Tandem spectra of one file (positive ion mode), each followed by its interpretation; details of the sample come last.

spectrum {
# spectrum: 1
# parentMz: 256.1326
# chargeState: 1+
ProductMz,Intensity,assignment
168.0807,100,C12H10N+ (C4H8O2 lost)
196.1120,76,C14H14N+ (C2H4O2 lost)
256.1331,55,C16H18NO2+ (precursor)
238.2527,25,
130.0652,22,C9H8N+
210.1280,19,C15H16N+ (CH2O2 lost)
181.0884,19,C13H11N+•
154.0650,15,C11H8N+
214.0861,14,C13H12NO2+ (C3H6 lost)
182.0963,11,C13H12N+ (C3H6O2 lost)
196.0758,7,C13H10NO+ (C3H8O lost)
200.0705,7,C12H10NO2+ (C4H8 lost)
167.0728,6,
132.0808,6,C9H10N+
213.0789,6,
238.1226,6,C16H16NO+ (H2O lost)
156.0806,5,C11H10N+
158.0599,5,C10H8NO+ (C6H10O lost)
195.1038,5,
105.0702,4,C8H9+
93.0703,4,C7H9+
95.0859,4,
}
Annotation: Composition C16H18NO2+; not identified further. Elutes at 8.8 min.

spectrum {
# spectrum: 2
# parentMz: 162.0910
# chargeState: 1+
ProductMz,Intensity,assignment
162.0911,100,C10H12NO+ (precursor)
120.0810,30,C8H10N+ (C2H2O lost)
134.0963,13,C9H12N+ (CO lost)
144.0806,6,C10H10N+ (H2O lost)
134.0599,3,C8H8NO+ (C2H4 lost)
119.0731,3,C8H9N+•
117.0701,3,C9H9+ (CH3NO lost)
118.0653,3,C8H8N+ (C2H4O lost)
80.0500,3,C5H6N+ (C5H6O lost)
147.0678,2,
106.0654,2,C7H8N+ (C3H4O lost)
91.0547,2,C7H7+ (C3H5NO lost)
95.0495,2,C6H7O+ (C4H5N lost)
93.0703,2,C7H9+ (C3H3NO lost)
106.0735,2,
103.0545,1,C8H7+ (C2H5NO lost)
139.0864,1,
105.0702,1,
79.0548,1,
132.0806,1,
145.0647,1,
115.0544,1,
}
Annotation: Composition C10H12NO+; not identified further. Elutes at 8.8 min.

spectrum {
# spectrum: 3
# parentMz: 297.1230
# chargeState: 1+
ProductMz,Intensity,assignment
237.1021,100,C15H13N2O+ (C2H4O2 lost)
138.0549,49,C7H8NO2+
279.1124,41,C17H15N2O2+ (H2O lost)
297.1240,24,C17H17N2O3+ (precursor)
180.0654,17,C9H10NO3+
130.0652,15,C9H8N+
110.0603,12,C6H8NO+
209.1073,10,C14H13N2+ (C3H4O3 lost)
133.1012,8,C10H13+
84.0813,8,C5H10N+
279.2065,7,
81.0704,6,C6H9+
255.1127,5,C15H15N2O2+ (C2H2O lost)
238.0860,5,C15H12NO2+ (C2H5NO lost)
182.0968,4,C13H12N+
95.0859,4,C7H11+
93.0703,4,C7H9+
220.0756,4,
182.0833,4,
82.0657,4,
192.0805,4,
105.0702,4,
}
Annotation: Composition C17H17N2O3+; not identified further. Elutes at 8.9 min.

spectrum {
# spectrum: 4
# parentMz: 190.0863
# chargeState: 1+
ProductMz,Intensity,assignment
150.0914,100,
121.0844,95,
146.0601,89,C9H8NO+ (C2H4O lost)
120.0810,34,C8H10N+ (C3H2O2 lost)
174.0550,20,C10H8NO2+ (CH4 lost)
174.0901,18,
107.0495,17,C7H7O+ (C4H5NO lost)
122.0602,17,C7H8NO+ (C4H4O lost)
164.0898,17,
83.0497,13,C5H7O+
110.0603,11,C6H8NO+ (C5H4O lost)
150.0551,11,C8H8NO2+ (C3H4 lost)
146.0962,9,C10H12N+ (CO2 lost)
98.0605,9,C5H8NO+ (C6H4O lost)
136.0755,8,C8H10NO+ (C3H2O lost)
164.1066,8,
164.0701,7,C9H10NO2+ (C2H2 lost)
91.0547,7,C7H7+ (C4H5NO2 lost)
118.0653,7,C8H8N+ (C3H4O2 lost)
149.0836,7,
132.0891,7,
147.0634,6,
}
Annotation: Composition C11H12NO2+; not identified further. Elutes at 8.7 min.

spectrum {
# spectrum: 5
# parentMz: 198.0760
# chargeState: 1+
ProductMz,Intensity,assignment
156.0654,100,C7H10NO3+ (C2H2O lost)
98.0604,47,C5H8NO+
168.0654,45,C8H10NO3+ (CH2O lost)
126.0550,36,C6H8NO2+ (C3H4O2 lost)
138.0549,31,C7H8NO2+ (C2H4O2 lost)
110.0603,16,C6H8NO+ (C3H4O3 lost)
96.0448,14,C5H6NO+
120.0445,13,C7H6NO+ (C2H6O3 lost)
140.0705,13,
80.0500,8,C5H6N+
82.0657,8,C5H8N+
125.0472,7,
97.0526,6,
108.0446,5,C6H6NO+ (C3H6O3 lost)
122.1046,4,
198.0748,4,C9H12NO4+ (precursor)
109.0286,4,C6H5O2+ (C3H7NO2 lost)
124.1202,4,
81.0340,4,C5H5O+
136.1200,4,
152.1161,3,
99.0444,3,C5H7O2+ (C4H5NO2 lost)
}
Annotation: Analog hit: N-acetylglucosamine | CC(O)=NC1C(O)OC(CO)C(O)C1O | [M+H-2H2O]+ | delta +12.0000 | +C. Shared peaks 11, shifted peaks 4. That gives C9H12NO4+. The link is tentative. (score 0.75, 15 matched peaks). Elutes at 8.9 min.

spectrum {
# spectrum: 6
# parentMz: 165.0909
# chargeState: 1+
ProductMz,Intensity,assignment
107.0858,100,C8H11+ (C2H2O2 lost)
149.1074,61,
121.1014,59,C9H13+ (CO2 lost)
93.0703,43,C7H9+ (C3H4O2 lost)
79.0548,40,C6H7+ (C4H6O2 lost)
81.0704,35,C6H9+ (C4H4O2 lost)
125.0710,34,
123.1168,30,
137.1074,24,
149.0960,24,
139.0865,21,
109.1014,19,C8H13+ (C2O2 lost)
83.0497,18,C5H7O+ (C5H6O lost)
95.0859,18,C7H11+ (C3H2O2 lost)
149.0710,17,
105.0702,17,C8H9+ (C2H4O2 lost)
139.0500,16,
91.0546,15,C7H7+ (C3H6O2 lost)
97.0763,15,
139.1020,14,
82.0657,13,
121.0843,12,
}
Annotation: Composition C10H13O2+; not identified further. Elutes at 8.7 min.

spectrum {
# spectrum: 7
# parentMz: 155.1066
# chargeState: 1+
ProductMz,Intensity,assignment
109.1015,100,C8H13+ (CH2O2 lost)
95.0860,37,C7H11+ (C2H4O2 lost)
110.1048,30,
81.0704,29,C6H9+ (C3H6O2 lost)
137.0961,15,C9H13O+ (H2O lost)
138.0994,12,
95.0496,12,C6H7O+ (C3H8O lost)
96.0892,9,
99.1001,8,
155.1069,8,C9H15O2+ (precursor)
99.0808,8,C6H11O+ (C3H4O lost)
119.0857,7,C9H11+ (2 H2O lost)
109.0651,7,C7H9O+ (C2H6O lost)
70.0739,6,
93.0703,6,C7H9+ (C2H6O2 lost)
79.0548,5,C6H7+ (C3H8O2 lost)
113.0600,5,C6H9O2+ (C3H6 lost)
91.0547,5,C7H7+ (C2H8O2 lost)
98.0968,5,
71.0498,4,C4H7O+ (C5H8O lost)
81.0341,4,C5H5O+ (C4H10O lost)
111.0444,4,C6H7O2+ (C3H8 lost)
}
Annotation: Ion C9H15O2+, likely [M+H]+ of C9H14O2; structure open. Elutes at 8.9 min.
Structure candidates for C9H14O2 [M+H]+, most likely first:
0.12 2-nonen-4-olide, CCCCCC1C=CC(=O)O1
0.05 2-butan-2-yl-2,3-dihydropyran-6-one, CCC(C)C1CC=CC(=O)O1
0.03 2-butyl-3-methyl-2H-furan-5-one, CCCCC1OC(=O)C=C1C
0.80 something else

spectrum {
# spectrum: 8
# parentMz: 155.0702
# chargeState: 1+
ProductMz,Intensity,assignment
155.0701,100,C8H11O3+ (precursor)
81.0704,14,C6H9+ (C2H2O3 lost)
109.0650,11,C7H9O+ (CH2O2 lost)
109.1014,5,
79.0548,3,C6H7+ (C2H4O3 lost)
127.0753,3,C7H11O2+ (CO lost)
95.0859,2,
99.0808,2,C6H11O+ (C2O2 lost)
95.0495,2,C6H7O+ (C2H4O2 lost)
137.0960,1,
110.1047,1,
82.0657,1,
70.0657,1,
91.0546,1,C7H7+ (CH2O2 + H2O lost)
71.0497,1,C4H7O+ (C4H4O2 lost)
85.0652,1,C5H9O+ (C3H2O2 lost)
99.0920,1,
93.0703,1,C7H9+ (CH2O3 lost)
137.0596,1,C8H9O2+ (H2O lost)
138.1277,1,
127.0864,1,
137.0431,1,
}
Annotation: Composition C8H11O3+; not identified further. Elutes at 8.8 min.

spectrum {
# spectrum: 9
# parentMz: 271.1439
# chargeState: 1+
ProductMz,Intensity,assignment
271.1441,100,C16H19N2O2+ (precursor)
225.1389,55,C15H17N2+ (CH2O2 lost)
182.0837,23,C12H10N2+•
253.0975,14,
109.1015,13,C8H13+
133.1012,8,C10H13+
146.0600,6,C9H8NO+
183.0917,5,C12H11N2+ (C4H8O2 lost)
81.0704,5,C6H9+
91.0546,5,C7H7+
95.0859,5,C7H11+
70.0658,4,C4H8N+
188.0705,4,C11H10NO2+ (C5H9N lost)
105.0702,4,C8H9+
169.0757,4,C11H9N2+
151.1117,4,C10H15O+
72.0814,4,C4H10N+
211.0871,4,C13H11N2O+ (C3H8O lost)
235.0864,3,
138.0550,3,C7H8NO2+
173.1172,3,
107.0859,3,C8H11+
}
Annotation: Ion C16H19N2O2+, likely [M+H]+ of C16H18N2O2; structure open. Elutes at 8.7 min.

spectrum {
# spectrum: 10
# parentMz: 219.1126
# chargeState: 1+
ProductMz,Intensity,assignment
201.1021,100,C12H13N2O+ (H2O lost)
173.1072,26,C11H13N2+ (CH2O2 lost)
219.1130,14,C12H15N2O2+ (precursor)
159.0916,4,
132.0807,3,
121.0758,3,
159.1166,2,
139.0864,2,
}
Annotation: Ion C12H15N2O2+, likely [M+H]+ of C12H14N2O2; structure open. Elutes at 8.8 min.

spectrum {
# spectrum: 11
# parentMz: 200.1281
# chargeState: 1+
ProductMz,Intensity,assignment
137.0961,100,C9H13O+ (CH5NO2 lost)
165.0910,89,C10H13O2+ (H2O + NH3 lost)
109.1015,79,C8H13+ (C2H5NO3 lost)
154.1226,76,C9H16NO+ (CH2O2 lost)
95.0860,16,C7H11+
155.1066,14,C9H15O2+ (CH3NO lost)
119.0857,12,C9H11+ (CH7NO3 lost)
98.0968,12,C6H12N+
96.0448,11,C5H6NO+
112.0759,9,C6H10NO+ (C4H8O2 lost)
182.1176,8,C10H16NO2+ (H2O lost)
81.0705,8,C6H9+
95.0496,7,C6H7O+
147.0805,7,C10H11O+ (2 H2O + NH3 lost)
86.0606,7,C4H8NO+
112.0396,6,C5H6NO2+ (C5H12O lost)
121.1013,6,C9H13+ (CH5NO3 lost)
183.1016,5,C10H15O3+ (NH3 lost)
123.0441,5,C7H7O2+ (C3H11NO lost)
93.0702,4,
139.1116,4,
84.0449,3,
}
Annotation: Ion C10H18NO3+, likely [M+H]+ of C10H17NO3; structure open. Elutes at 8.9 min.

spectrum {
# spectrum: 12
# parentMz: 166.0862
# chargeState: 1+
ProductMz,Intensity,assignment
126.0550,100,C6H8NO2+ (C3H4 lost)
108.0811,64,C7H10N+ (C2H2O2 lost)
150.0910,41,
98.0604,39,C5H8NO+ (C4H4O lost)
136.0756,18,C8H10NO+ (CH2O lost)
80.0500,18,C5H6N+ (C4H6O2 lost)
71.0497,9,C4H7O+ (C5H5NO lost)
99.0444,9,C5H7O2+ (C4H5N lost)
109.0286,9,C6H5O2+ (C3H7N lost)
126.0912,9,
150.0549,9,C8H8NO2+ (CH4 lost)
84.0449,6,C4H6NO+ (C5H6O lost)
140.0704,6,C7H10NO2+ (C2H2 lost)
108.0447,6,C6H6NO+ (C3H6O lost)
70.0657,5,C4H8N+ (C5H4O2 lost)
127.0390,5,
93.0577,5,
122.0602,4,C7H8NO+ (C2H4O lost)
81.0704,4,
95.0859,4,
122.0964,4,
122.1047,3,
}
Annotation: Composition C9H12NO2+; not identified further. Elutes at 8.9 min.

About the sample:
Acquired on: Q Exactive
Preparation in this study: Agar plate cultures extracted with ethyl acetate, dried, redissolved in methanol; Vanquish UHPLC, C18 column, water/acetonitrile with formic acid gradient, Q Exactive Orbitrap, mixed polarity mode.
This injection: medium: modified maltose-yeast extract-malt extract agar; run type: medium control
Study: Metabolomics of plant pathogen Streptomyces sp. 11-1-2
Keywords: Streptomyces, Phytotoxin, Plant pathogen, metabolomics
